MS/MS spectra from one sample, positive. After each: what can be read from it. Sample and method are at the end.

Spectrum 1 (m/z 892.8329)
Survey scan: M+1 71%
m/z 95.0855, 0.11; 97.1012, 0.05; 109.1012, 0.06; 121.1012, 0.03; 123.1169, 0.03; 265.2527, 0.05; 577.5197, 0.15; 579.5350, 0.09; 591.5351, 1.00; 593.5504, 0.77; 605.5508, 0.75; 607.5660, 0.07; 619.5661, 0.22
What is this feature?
Lipid: TG 53:1 (C56H106O6, [M+NH4]+). Eluted at 13.6 min. Collision energy 35.
Peak assignments: m/z 95.0855 C7H11+; m/z 97.1012 C7H13+; m/z 109.1012 C8H13+; m/z 265.2527 C18H33O+; m/z 577.5197 C37H69O4+; m/z 579.5350 C37H71O4+; m/z 591.5351 C38H71O4+; m/z 593.5504 C38H73O4+; m/z 605.5508 C39H73O4+; m/z 607.5660 C39H75O4+; m/z 619.5661 C40H75O4+

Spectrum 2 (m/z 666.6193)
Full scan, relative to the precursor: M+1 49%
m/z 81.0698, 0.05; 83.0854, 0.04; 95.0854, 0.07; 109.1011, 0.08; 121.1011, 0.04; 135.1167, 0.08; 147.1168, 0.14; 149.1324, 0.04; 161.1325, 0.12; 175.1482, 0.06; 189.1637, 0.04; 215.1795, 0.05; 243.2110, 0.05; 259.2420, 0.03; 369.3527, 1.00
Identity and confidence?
Lipid: CE 18:2 (C45H76O2, [M+NH4]+). Eluted at 13.0 min. Collision energy 35.
Peak assignments: m/z 81.0698 C6H9+; m/z 95.0854 C7H11+; m/z 109.1011 C8H13+; m/z 135.1167 C10H15+; m/z 147.1168 C11H15+; m/z 149.1324 C11H17+; m/z 161.1325 C12H17+; m/z 175.1482 C13H19+; m/z 215.1795 C16H23+; m/z 243.2110 C18H27+; m/z 369.3527 C27H45+

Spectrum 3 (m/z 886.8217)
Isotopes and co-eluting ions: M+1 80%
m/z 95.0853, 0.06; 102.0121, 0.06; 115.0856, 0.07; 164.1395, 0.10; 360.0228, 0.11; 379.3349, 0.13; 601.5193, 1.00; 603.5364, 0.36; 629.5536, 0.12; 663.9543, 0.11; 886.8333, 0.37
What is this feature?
C57H108NO5+; most likely C57H104O5 as [M+NH4]+. No structure assigned. Likely class: Glycerolipids. (p = 0.93). Eluted at 13.5 min. Collision energy 35.
Peak assignments: m/z 95.0853 C7H11+; m/z 379.3349 C28H43+; m/z 601.5193 C39H69O4+; m/z 603.5364 C39H71O4+

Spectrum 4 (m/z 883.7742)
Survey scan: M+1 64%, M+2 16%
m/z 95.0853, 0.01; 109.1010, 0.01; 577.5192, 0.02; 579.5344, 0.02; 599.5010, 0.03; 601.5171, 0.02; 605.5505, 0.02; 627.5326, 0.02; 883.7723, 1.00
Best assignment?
C55H104NaO6+; most likely C55H104O6 as [M+Na]+. No structure assigned. Likely class: Glycerolipids. (p = 0.96). Eluted at 13.4 min. Collision energy 35.
Peak assignments: m/z 95.0853 C7H11+; m/z 109.1010 C8H13+; m/z 577.5192 C37H69O4+; m/z 579.5344 C37H71O4+; m/z 599.5010 C37H68NaO4+; m/z 605.5505 C39H73O4+; m/z 627.5326 C39H72NaO4+; m/z 883.7723 C55H104NaO6+ (precursor)

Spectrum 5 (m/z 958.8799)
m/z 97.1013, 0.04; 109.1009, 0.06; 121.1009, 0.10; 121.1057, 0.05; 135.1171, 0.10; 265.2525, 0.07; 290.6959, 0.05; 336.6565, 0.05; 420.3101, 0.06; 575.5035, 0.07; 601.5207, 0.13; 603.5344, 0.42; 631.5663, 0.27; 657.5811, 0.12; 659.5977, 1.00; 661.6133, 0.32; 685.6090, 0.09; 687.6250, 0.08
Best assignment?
[M+NH4]+ of TG 58:3, C61H112O6 (rule-based lipid annotation). Eluted at 13.8 min. Collision energy 35.
Peak assignments: m/z 97.1013 C7H13+; m/z 109.1009 C8H13+; m/z 121.1009 C9H13+; m/z 135.1171 C10H15+; m/z 265.2525 C18H33O+; m/z 420.3101 C25H42NO4+; m/z 575.5035 C37H67O4+; m/z 601.5207 C39H69O4+; m/z 603.5344 C39H71O4+; m/z 631.5663 C41H75O4+; m/z 657.5811 C43H77O4+; m/z 659.5977 C43H79O4+; m/z 661.6133 C43H81O4+

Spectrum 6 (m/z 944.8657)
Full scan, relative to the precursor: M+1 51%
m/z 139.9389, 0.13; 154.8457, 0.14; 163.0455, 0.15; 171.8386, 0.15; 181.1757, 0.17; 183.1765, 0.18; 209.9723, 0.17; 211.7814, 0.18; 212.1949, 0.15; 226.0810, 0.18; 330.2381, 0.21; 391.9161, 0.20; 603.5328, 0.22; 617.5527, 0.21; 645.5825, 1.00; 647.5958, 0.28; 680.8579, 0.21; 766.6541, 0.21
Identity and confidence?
[M+NH4]+ of TG 57:3, C60H110O6 (rule-based lipid annotation). Eluted at 13.6 min. Collision energy 35.
Peak assignments: m/z 603.5328 C39H71O4+; m/z 645.5825 C42H77O4+; m/z 647.5958 C42H79O4+

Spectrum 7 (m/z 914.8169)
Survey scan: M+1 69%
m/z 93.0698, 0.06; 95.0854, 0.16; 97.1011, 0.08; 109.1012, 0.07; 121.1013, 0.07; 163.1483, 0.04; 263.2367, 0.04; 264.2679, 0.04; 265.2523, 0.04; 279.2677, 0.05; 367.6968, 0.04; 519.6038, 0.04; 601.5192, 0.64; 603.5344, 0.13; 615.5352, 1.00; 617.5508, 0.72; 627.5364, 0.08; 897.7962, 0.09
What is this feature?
Lipid: TG 55:4 (C58H104O6, [M+NH4]+). Eluted at 12.7 min. Collision energy 35.
Peak assignments: m/z 93.0698 C7H9+; m/z 95.0854 C7H11+; m/z 97.1011 C7H13+; m/z 109.1012 C8H13+; m/z 121.1013 C9H13+; m/z 163.1483 C12H19+; m/z 263.2367 C18H31O+; m/z 264.2679 C18H34N+; m/z 265.2523 C18H33O+; m/z 279.2677 C19H35O+; m/z 601.5192 C39H69O4+; m/z 603.5344 C39H71O4+; m/z 615.5352 C40H71O4+; m/z 617.5508 C40H73O4+; m/z 627.5364 C41H71O4+

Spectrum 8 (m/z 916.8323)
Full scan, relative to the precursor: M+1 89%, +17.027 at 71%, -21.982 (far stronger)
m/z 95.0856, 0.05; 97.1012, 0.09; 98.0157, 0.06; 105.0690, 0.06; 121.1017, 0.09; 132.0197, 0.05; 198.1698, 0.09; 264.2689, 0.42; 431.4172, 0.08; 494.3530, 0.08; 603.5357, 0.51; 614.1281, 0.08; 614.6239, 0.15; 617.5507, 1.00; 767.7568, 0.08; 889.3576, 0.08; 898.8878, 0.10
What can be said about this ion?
Ion formula C58H110NO6+; adduct and structure open. Likely class: Glycerolipids. (p = 1.00). Eluted at 13.6 min. Collision energy 35.
Peak assignments: m/z 95.0856 C7H11+; m/z 97.1012 C7H13+; m/z 105.0690 C8H9+; m/z 121.1017 C9H13+; m/z 264.2689 C18H34N+; m/z 603.5357 C39H71O4+; m/z 614.6239 C42H80NO+; m/z 617.5507 C40H73O4+

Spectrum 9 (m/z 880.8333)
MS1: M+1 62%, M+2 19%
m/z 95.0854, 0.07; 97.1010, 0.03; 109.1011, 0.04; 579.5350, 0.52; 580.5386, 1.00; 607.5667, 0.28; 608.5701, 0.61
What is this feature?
Level 3: TG 52:0 | C55H106O6 | [M+NH4]+. Eluted at 13.9 min. Collision energy 35.
Peak assignments: m/z 95.0854 C7H11+; m/z 579.5350 C37H71O4+; m/z 607.5667 C39H75O4+

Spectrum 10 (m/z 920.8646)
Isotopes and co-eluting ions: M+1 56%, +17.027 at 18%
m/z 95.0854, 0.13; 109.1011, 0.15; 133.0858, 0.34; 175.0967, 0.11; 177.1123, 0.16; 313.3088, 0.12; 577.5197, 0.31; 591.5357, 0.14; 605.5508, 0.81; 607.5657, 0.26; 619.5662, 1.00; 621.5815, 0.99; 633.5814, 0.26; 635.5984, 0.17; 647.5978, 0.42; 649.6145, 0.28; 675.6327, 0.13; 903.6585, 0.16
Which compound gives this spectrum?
Lipid: TG 55:1 (C58H110O6, [M+NH4]+). Eluted at 14.1 min. Collision energy 35.
Peak assignments: m/z 95.0854 C7H11+; m/z 109.1011 C8H13+; m/z 175.0967 C8H15O4+; m/z 313.3088 C20H41O2+; m/z 577.5197 C37H69O4+; m/z 591.5357 C38H71O4+; m/z 605.5508 C39H73O4+; m/z 607.5657 C39H75O4+; m/z 619.5662 C40H75O4+; m/z 621.5815 C40H77O4+; m/z 633.5814 C41H77O4+; m/z 635.5984 C41H79O4+; m/z 647.5978 C42H79O4+; m/z 649.6145 C42H81O4+

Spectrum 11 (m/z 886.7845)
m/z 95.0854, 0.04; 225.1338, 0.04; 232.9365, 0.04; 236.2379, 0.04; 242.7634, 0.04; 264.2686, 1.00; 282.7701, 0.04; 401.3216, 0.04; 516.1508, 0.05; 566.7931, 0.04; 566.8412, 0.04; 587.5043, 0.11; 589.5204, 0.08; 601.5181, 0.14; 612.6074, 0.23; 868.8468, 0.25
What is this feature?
Ion formula C56H104NO6+; adduct and structure open. Likely class: Glycerolipids. (p = 0.91). Eluted at 12.7 min. Collision energy 35.
Peak assignments: m/z 264.2686 C18H34N+; m/z 587.5043 C38H67O4+; m/z 589.5204 C38H69O4+; m/z 601.5181 C39H69O4+; m/z 612.6074 C42H78NO+

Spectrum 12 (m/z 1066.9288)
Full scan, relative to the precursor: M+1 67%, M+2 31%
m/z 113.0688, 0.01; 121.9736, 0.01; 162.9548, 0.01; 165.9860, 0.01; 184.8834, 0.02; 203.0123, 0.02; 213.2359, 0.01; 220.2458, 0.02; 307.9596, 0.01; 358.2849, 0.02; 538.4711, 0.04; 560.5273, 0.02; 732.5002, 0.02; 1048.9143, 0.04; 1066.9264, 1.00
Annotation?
No annotation. Eluted at 14.0 min. Collision energy 35.

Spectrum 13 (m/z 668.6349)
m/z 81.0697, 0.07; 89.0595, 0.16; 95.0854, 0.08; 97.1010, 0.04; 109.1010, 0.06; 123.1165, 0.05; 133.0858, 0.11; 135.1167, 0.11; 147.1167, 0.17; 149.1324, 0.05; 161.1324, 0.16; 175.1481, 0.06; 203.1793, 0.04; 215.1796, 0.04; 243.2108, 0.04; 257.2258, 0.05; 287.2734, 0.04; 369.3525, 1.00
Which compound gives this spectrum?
C45H78O2, seen as [M+NH4]+: CE 18:1. Eluted at 13.5 min. Collision energy 35.
Peak assignments: m/z 81.0697 C6H9+; m/z 95.0854 C7H11+; m/z 97.1010 C7H13+; m/z 109.1010 C8H13+; m/z 123.1165 C9H15+; m/z 135.1167 C10H15+; m/z 147.1167 C11H15+; m/z 149.1324 C11H17+; m/z 161.1324 C12H17+; m/z 175.1481 C13H19+; m/z 203.1793 C15H23+; m/z 215.1796 C16H23+; m/z 243.2108 C18H27+; m/z 257.2258 C19H29+; m/z 287.2734 C21H35+; m/z 369.3525 C27H45+

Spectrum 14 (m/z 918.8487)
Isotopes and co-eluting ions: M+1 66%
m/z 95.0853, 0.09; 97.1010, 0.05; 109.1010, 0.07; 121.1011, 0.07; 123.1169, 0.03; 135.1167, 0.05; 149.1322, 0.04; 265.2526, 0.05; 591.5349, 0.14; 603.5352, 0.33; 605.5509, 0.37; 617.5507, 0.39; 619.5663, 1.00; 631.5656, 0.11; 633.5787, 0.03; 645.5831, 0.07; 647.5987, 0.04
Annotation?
Lipid: TG 55:2 (C58H108O6, [M+NH4]+). Eluted at 13.6 min. Collision energy 35.
Peak assignments: m/z 95.0853 C7H11+; m/z 97.1010 C7H13+; m/z 109.1010 C8H13+; m/z 121.1011 C9H13+; m/z 135.1167 C10H15+; m/z 265.2526 C18H33O+; m/z 591.5349 C38H71O4+; m/z 603.5352 C39H71O4+; m/z 605.5509 C39H73O4+; m/z 617.5507 C40H73O4+; m/z 619.5663 C40H75O4+; m/z 631.5656 C41H75O4+; m/z 645.5831 C42H77O4+; m/z 647.5987 C42H79O4+

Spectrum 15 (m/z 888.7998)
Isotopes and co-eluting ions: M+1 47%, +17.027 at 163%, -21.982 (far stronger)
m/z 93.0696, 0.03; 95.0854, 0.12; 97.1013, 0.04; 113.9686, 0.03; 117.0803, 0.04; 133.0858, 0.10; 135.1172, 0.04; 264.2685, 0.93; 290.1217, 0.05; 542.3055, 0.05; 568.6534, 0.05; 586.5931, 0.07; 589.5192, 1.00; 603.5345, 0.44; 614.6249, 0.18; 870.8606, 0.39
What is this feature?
Ion formula C56H106NO6+; adduct and structure open. Likely class: Glycerolipids. (p = 0.92). Eluted at 13.2 min. Collision energy 35.
Peak assignments: m/z 95.0854 C7H11+; m/z 97.1013 C7H13+; m/z 264.2685 C18H34N+; m/z 586.5931 C40H76NO+; m/z 589.5192 C38H69O4+; m/z 603.5345 C39H71O4+; m/z 614.6249 C42H80NO+

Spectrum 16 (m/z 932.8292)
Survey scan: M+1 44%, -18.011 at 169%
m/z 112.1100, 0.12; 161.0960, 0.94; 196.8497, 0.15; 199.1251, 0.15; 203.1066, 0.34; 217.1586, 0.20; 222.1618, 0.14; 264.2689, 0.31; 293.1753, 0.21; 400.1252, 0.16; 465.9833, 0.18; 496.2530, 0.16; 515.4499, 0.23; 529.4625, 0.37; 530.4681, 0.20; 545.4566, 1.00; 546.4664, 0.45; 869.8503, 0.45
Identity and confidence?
Unassigned. Eluted at 12.7 min. Collision energy 35.

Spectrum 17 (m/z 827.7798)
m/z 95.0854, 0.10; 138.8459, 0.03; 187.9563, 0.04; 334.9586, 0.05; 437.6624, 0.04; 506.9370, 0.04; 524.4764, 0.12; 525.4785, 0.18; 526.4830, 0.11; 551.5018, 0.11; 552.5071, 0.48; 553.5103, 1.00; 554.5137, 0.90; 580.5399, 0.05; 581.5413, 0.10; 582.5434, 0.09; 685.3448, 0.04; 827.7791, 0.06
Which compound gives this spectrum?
Unknown. Eluted at 12.9 min. Collision energy 35.

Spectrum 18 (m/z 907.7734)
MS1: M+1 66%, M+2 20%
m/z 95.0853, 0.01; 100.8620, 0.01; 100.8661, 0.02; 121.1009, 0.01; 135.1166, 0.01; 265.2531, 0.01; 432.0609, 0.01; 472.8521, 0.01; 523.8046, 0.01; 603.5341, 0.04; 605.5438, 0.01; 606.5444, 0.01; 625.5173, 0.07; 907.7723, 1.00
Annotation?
C57H104NaO6+; most likely C57H104O6 as [M+Na]+. No structure assigned. Likely class: Glycerolipids. (p = 0.95). Eluted at 12.9 min. Collision energy 35.
Peak assignments: m/z 95.0853 C7H11+; m/z 121.1009 C9H13+; m/z 135.1166 C10H15+; m/z 265.2531 C18H33O+; m/z 907.7723 C57H104NaO6+ (precursor)

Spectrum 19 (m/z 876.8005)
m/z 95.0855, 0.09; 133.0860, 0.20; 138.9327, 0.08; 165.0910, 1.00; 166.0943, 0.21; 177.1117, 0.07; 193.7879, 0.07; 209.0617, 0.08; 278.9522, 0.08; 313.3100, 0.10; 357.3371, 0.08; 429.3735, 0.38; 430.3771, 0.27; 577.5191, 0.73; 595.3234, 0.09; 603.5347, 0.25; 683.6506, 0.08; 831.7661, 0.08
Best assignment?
C55H106NO6+; most likely C55H102O6 as [M+NH4]+. No structure assigned. Likely class: Glycerolipids. (p = 0.93). Eluted at 13.7 min. Collision energy 35.
Peak assignments: m/z 95.0855 C7H11+; m/z 165.0910 C10H13O2+; m/z 313.3100 C20H41O2+; m/z 357.3371 C22H45O3+; m/z 429.3735 C29H49O2+; m/z 577.5191 C37H69O4+; m/z 603.5347 C39H71O4+

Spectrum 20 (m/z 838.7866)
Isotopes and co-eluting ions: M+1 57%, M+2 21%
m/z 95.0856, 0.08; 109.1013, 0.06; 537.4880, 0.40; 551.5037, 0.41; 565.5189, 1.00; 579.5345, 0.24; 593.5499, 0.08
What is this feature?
[M+NH4]+ of TG 49:0, C52H100O6 (rule-based lipid annotation). Eluted at 13.1 min. Collision energy 35.
Peak assignments: m/z 95.0856 C7H11+; m/z 109.1013 C8H13+; m/z 537.4880 C34H65O4+; m/z 551.5037 C35H67O4+; m/z 565.5189 C36H69O4+; m/z 579.5345 C37H71O4+; m/z 593.5499 C38H73O4+

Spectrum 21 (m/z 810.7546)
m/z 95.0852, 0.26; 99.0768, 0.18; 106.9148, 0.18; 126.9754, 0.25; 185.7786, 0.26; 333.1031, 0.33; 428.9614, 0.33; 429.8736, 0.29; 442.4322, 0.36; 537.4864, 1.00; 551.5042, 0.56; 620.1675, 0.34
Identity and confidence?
Lipid: TG 47:0 (C50H96O6, [M+NH4]+). Only the total of carbons and double bonds is known. Eluted at 14.1 min. Collision energy 35.
Peak assignments: m/z 95.0852 C7H11+; m/z 537.4864 C34H65O4+; m/z 551.5042 C35H67O4+

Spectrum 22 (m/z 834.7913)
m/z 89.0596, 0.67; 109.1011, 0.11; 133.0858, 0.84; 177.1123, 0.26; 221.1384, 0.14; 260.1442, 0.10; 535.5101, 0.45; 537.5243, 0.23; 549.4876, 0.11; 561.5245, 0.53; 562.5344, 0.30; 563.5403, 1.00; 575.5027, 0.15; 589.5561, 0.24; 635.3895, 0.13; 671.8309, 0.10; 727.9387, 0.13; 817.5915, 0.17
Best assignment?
Ion formula probably C53H104NO5+. Eluted at 13.2 min. Collision energy 35.
Peak assignments: m/z 109.1011 C8H13+; m/z 535.5101 C35H67O3+; m/z 537.5243 C35H69O3+; m/z 549.4876 C35H65O4+; m/z 561.5245 C37H69O3+; m/z 563.5403 C37H71O3+; m/z 589.5561 C39H73O3+

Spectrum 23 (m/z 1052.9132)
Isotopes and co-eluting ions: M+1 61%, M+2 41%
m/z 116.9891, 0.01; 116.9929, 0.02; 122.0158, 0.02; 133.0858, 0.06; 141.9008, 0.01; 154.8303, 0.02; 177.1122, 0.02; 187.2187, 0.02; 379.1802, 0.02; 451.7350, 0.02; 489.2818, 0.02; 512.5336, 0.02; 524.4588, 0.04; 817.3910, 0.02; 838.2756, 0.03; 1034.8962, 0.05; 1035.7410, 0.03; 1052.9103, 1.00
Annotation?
No annotation. Eluted at 13.6 min. Collision energy 35.

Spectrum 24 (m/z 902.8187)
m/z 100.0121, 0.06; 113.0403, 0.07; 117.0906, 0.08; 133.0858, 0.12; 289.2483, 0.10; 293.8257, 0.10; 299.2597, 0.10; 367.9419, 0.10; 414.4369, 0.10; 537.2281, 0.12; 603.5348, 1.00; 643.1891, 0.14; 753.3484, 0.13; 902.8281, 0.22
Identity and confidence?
Ion formula probably C57H108NO6+. Eluted at 14.0 min. Collision energy 35.
Peak assignments: m/z 117.0906 C6H13O2+; m/z 603.5348 C39H71O4+

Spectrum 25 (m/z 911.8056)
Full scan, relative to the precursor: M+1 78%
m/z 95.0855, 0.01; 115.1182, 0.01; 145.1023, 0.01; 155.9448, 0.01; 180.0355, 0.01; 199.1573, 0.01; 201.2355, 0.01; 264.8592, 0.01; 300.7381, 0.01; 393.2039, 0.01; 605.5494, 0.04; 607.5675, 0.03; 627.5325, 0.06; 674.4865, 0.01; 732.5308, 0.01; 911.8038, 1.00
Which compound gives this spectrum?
Ion formula probably C57H108NaO6+. Eluted at 13.9 min. Collision energy 35.
Peak assignments: m/z 95.0855 C7H11+; m/z 607.5675 C39H75O4+; m/z 627.5325 C39H72NaO4+; m/z 911.8038 C57H108NaO6+ (precursor)

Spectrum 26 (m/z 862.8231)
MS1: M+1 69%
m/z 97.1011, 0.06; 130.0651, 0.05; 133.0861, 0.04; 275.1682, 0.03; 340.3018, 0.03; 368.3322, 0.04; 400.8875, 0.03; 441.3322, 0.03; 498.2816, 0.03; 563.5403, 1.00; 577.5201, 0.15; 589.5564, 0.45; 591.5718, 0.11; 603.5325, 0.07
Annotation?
Ion formula probably C55H108NO5+. Eluted at 13.6 min. Collision energy 35.
Peak assignments: m/z 97.1011 C7H13+; m/z 563.5403 C37H71O3+; m/z 577.5201 C37H69O4+; m/z 589.5564 C39H73O3+; m/z 591.5718 C39H75O3+

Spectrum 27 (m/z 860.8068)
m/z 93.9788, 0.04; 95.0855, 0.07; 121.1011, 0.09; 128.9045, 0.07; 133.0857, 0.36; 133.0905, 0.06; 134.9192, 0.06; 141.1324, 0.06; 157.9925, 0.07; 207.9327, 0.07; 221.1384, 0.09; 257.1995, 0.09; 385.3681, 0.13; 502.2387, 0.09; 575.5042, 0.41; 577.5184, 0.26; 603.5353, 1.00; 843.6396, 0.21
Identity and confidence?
C55H106NO5+; most likely C55H102O5 as [M+NH4]+. No structure assigned. Likely class: Glycerolipids. (p = 0.93). Eluted at 13.5 min. Collision energy 35.
Peak assignments: m/z 95.0855 C7H11+; m/z 121.1011 C9H13+; m/z 385.3681 C24H49O3+; m/z 575.5042 C37H67O4+; m/z 577.5184 C37H69O4+; m/z 603.5353 C39H71O4+

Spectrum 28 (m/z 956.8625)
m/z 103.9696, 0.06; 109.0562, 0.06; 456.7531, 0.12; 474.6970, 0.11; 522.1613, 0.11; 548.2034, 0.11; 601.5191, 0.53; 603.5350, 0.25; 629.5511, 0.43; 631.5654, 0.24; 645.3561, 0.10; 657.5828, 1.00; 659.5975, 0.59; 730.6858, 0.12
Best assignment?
[M+NH4]+ of TG 58:4, C61H110O6 (rule-based lipid annotation). Eluted at 13.4 min. Collision energy 35.
Peak assignments: m/z 601.5191 C39H69O4+; m/z 603.5350 C39H71O4+; m/z 629.5511 C41H73O4+; m/z 631.5654 C41H75O4+; m/z 657.5828 C43H77O4+; m/z 659.5975 C43H79O4+

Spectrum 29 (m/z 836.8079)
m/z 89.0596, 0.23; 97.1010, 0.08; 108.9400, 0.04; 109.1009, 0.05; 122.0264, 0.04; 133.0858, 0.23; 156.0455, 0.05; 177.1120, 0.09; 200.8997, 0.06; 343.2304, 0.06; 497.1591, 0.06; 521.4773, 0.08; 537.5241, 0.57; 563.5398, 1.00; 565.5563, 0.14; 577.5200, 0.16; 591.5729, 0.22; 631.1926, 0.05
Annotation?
C53H106NO5+; most likely C53H102O5 as [M+NH4]+. No structure assigned. Likely class: Glycerolipids. (p = 1.00). Eluted at 13.6 min. Collision energy 35.
Peak assignments: m/z 97.1010 C7H13+; m/z 109.1009 C8H13+; m/z 537.5241 C35H69O3+; m/z 563.5398 C37H71O3+; m/z 565.5563 C37H73O3+; m/z 591.5729 C39H75O3+

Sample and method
Organism: Homo sapiens
MS platform: Obitrap ID-X Tribrid
Run details: decomposition stage: Skeletonised; clinical group: deceased body donor; time: 834 days post-mortem; method: reversed-phase C18, positive ESI, lipidomics; material: tibial bone
Title: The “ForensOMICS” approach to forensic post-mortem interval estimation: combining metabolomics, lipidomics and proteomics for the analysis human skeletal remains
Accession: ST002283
